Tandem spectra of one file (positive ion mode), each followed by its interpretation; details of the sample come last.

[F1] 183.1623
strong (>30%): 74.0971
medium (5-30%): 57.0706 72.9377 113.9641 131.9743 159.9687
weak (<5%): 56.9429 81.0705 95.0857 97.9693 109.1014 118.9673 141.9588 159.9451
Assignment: Unknown. Retention time: 8.9 min.

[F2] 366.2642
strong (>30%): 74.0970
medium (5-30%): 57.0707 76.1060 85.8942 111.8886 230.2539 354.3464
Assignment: Composition C21H36NO4+; not identified further. Estimated probability 0.95. Retention time: 8.9 min.
Peak assignments: 74.0970 C4H12N+; 57.0707 C4H9+

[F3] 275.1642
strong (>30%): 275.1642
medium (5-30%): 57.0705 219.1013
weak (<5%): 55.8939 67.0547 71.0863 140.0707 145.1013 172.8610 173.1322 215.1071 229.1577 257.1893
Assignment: Composition C17H23O3+; not identified further. Estimated probability 0.95. Retention time: 9.1 min.
Peak assignments: 275.1642 precursor; 219.1013 C13H15O3+ (C4H8 lost); 215.1071 C14H15O2+ (C3H8O lost); 173.1322 C13H17+; 145.1013 C11H13+; 71.0863 C5H11+; 67.0547 C5H7+; 57.0705 C4H9+

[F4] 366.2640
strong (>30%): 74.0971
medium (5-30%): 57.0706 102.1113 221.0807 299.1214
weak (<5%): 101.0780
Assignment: Composition C21H36NO4+; not identified further. Estimated probability 0.99. Retention time: 9.4 min.
Peak assignments: 74.0971 C4H12N+; 57.0706 C4H9+

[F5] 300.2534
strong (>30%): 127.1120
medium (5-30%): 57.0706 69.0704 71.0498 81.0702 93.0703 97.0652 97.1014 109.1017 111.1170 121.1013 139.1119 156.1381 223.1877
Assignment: Composition C17H34NO3+; not identified further. Estimated probability 1.00. Retention time: 9.6 min.
Peak assignments: 156.1381 C9H18NO+; 139.1119 C9H15O+; 127.1120 C8H15O+; 121.1013 C9H13+; 111.1170 C8H15+; 109.1017 C8H13+; 97.1014 C7H13+; 97.0652 C6H9O+; 93.0703 C7H9+; 81.0702 C6H9+; 71.0498 C4H7O+; 69.0704 C5H9+; 57.0706 C4H9+

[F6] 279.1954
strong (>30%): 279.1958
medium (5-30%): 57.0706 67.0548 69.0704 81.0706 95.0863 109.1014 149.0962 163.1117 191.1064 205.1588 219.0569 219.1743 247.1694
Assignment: Composition C17H27O3+; not identified further. Estimated probability 1.00. Retention time: 9.8 min.
Peak assignments: 279.1958 precursor; 247.1694 C16H23O2+ (CH4O lost); 219.1743 C15H23O+ (C2H4O2 lost); 205.1588 C14H21O+ (C3H6O2 lost); 191.1064 C12H15O2+ (C5H12O lost); 163.1117 C11H15O+; 149.0962 C10H13O+; 109.1014 C8H13+; 95.0863 C7H11+; 81.0706 C6H9+; 69.0704 C5H9+; 67.0548 C5H7+; 57.0706 C4H9+

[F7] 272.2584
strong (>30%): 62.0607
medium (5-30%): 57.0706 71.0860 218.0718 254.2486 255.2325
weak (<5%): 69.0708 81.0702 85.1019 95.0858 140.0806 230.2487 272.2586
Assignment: N-acylethanolamine; NAE 14:0; C16H33NO2; [M+H]+. Retention time: 10.1 min.
Peak assignments: 272.2586 precursor; 255.2325 C16H31O2+ (NH3 lost); 254.2486 C16H32NO+ (H2O lost); 230.2487 C14H32NO+ (C2H2O lost); 85.1019 C6H13+; 71.0860 C5H11+; 62.0607 C2H8NO+; 57.0706 C4H9+

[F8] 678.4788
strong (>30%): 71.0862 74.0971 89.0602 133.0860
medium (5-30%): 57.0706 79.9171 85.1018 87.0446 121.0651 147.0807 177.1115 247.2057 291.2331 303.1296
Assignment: Composition C35H68NO11+; not identified further. Estimated probability 0.99. Retention time: 10.3 min.
Peak assignments: 303.1296 C10H23O10+; 291.2331 C19H31O2+; 247.2057 C17H27O+; 147.0807 C10H11O+; 133.0860 C6H13O3+; 121.0651 C8H9O+; 89.0602 C4H9O2+; 87.0446 C4H7O2+; 85.1018 C6H13+; 71.0862 C5H11+; 57.0706 C4H9+

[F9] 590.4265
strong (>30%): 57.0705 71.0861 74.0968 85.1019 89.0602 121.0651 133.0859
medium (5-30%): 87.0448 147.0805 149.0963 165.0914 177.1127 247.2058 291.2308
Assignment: Composition C31H60NO9+; not identified further. Estimated probability 1.00. Retention time: 10.3 min.
Peak assignments: 247.2058 C17H27O+; 165.0914 C10H13O2+; 149.0963 C10H13O+; 147.0805 C10H11O+; 121.0651 C8H9O+; 87.0448 C4H7O2+; 85.1019 C6H13+; 71.0861 C5H11+; 57.0705 C4H9+

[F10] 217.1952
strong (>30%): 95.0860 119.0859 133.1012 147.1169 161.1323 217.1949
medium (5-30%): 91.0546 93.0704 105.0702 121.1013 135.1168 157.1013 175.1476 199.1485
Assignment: Composition C16H25+; not identified further. Estimated probability 1.00. Retention time: 10.3 min.
Peak assignments: 217.1949 precursor; 161.1323 C12H17+ (C4H8 lost); 147.1169 C11H15+ (C5H10 lost); 135.1168 C10H15+ (C6H10 lost); 133.1012 C10H13+ (C6H12 lost); 121.1013 C9H13+ (C7H12 lost); 119.0859 C9H11+ (C7H14 lost); 105.0702 C8H9+; 95.0860 C7H11+; 93.0704 C7H9+; 91.0546 C7H7+

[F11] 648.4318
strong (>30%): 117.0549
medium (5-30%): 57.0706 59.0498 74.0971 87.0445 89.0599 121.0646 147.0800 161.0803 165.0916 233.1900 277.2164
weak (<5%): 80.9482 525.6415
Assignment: Ion C33H62NO11+, likely [M+NH4]+ of C33H58O11; structure open. Estimated probability 0.97. Retention time: 10.3 min.
Chance of each structure for C33H58O11 [M+NH4]+: COC(=O)COCCOCCOCCOCCOCCOCCOCCOCCOc1ccc(C(C)(C)CC(C)(C)C)cc1 (in silico): 0.19; CCCCCCCCc1ccc(OCCOCCOCCOCCOCCOCCOCCOCCOCC(=O)OC)cc1: 0.04; something else: 0.77
Peak assignments: 277.2164 C18H29O2+; 233.1900 C16H25O+; 165.0916 C10H13O2+; 161.0803 C7H13O4+; 147.0800 C10H11O+; 121.0646 C8H9O+; 117.0549 C5H9O3+; 89.0599 C4H9O2+; 87.0445 C4H7O2+; 59.0498 C3H7O+; 57.0706 C4H9+

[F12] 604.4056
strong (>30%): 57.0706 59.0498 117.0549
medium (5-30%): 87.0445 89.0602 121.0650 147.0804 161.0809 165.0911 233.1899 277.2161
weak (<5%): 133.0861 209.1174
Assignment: Ion C31H58NO10+, likely [M+NH4]+ of C31H54O10; structure open. Class: Benzene and substituted derivatives. Estimated probability 0.99. Retention time: 10.3 min.
Chance of each structure for C31H54O10 [M+NH4]+: COC(=O)COCCOCCOCCOCCOCCOCCOCCOc1ccc(C(C)(C)CC(C)(C)C)cc1 (in silico): 0.17; CCCCCCCCc1ccc(OCCOCCOCCOCCOCCOCCOCCOCC(=O)OC)cc1: 0.10; something else: 0.73
Peak assignments: 277.2161 C18H29O2+; 233.1899 C16H25O+; 165.0911 C10H13O2+; 161.0809 C7H13O4+; 147.0804 C10H11O+; 121.0650 C8H9O+; 117.0549 C5H9O3+; 89.0602 C4H9O2+; 87.0445 C4H7O2+; 59.0498 C3H7O+; 57.0706 C4H9+

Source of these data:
Source given for the study: environmental samples
Instrument: Q Exactive HF
Preparation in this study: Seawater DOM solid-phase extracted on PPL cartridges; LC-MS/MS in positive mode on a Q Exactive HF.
Method: LC-MS/MS positive mode, Q Exactive HF
Material: seawater dissolved organic matter
Extract: PPL solid-phase extraction
Setting: incubation experiment E2
Study: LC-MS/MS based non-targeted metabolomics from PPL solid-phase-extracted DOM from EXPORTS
